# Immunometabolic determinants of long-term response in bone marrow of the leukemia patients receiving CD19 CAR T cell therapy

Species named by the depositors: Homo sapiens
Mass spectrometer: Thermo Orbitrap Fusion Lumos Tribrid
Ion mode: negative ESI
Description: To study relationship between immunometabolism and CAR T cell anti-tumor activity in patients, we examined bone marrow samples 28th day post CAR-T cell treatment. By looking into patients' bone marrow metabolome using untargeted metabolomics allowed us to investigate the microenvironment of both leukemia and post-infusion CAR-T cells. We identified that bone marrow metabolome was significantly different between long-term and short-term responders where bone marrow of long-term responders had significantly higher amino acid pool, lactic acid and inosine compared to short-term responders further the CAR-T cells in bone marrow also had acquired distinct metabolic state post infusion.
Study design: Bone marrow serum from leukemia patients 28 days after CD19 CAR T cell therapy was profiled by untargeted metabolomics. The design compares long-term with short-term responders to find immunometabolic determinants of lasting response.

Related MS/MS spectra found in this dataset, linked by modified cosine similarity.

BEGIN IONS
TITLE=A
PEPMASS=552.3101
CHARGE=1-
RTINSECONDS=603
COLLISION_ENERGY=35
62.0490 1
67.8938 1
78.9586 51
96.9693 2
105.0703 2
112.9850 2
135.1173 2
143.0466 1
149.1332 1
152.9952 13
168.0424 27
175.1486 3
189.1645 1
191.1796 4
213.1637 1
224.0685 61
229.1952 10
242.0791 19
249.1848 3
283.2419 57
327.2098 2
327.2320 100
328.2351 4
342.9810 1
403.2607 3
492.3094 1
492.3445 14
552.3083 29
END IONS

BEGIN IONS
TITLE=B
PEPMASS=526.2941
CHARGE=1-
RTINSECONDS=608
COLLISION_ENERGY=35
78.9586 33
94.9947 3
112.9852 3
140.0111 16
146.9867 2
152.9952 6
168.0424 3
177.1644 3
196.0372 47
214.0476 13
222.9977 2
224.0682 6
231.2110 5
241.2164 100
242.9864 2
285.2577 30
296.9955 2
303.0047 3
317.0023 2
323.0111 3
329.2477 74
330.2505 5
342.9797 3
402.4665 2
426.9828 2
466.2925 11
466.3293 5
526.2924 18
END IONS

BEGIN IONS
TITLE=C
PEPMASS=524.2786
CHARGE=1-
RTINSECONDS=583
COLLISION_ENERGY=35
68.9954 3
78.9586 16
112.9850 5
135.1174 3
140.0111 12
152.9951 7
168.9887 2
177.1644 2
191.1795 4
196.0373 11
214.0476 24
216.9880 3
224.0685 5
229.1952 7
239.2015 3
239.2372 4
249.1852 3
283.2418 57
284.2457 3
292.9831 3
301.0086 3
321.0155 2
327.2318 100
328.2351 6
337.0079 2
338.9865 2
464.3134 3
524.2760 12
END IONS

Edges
B - C: 2.0155 (+H2)
A - C: 28.0315 (+C2H4)

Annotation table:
B: Fragments are those of a lysophosphatidylethanolamine. Mass fits LPE 22:5, C27H46NO7P, as [M-H]-. Double-bond position and branching are not determined.
C: Lipid: LPE 22:6 (C27H44NO7P, [M-H]-). Double-bond position and branching are not determined.
A: Ion formula C29H47NO7P-; adduct and structure open. Likely class: Glycerophospholipids.
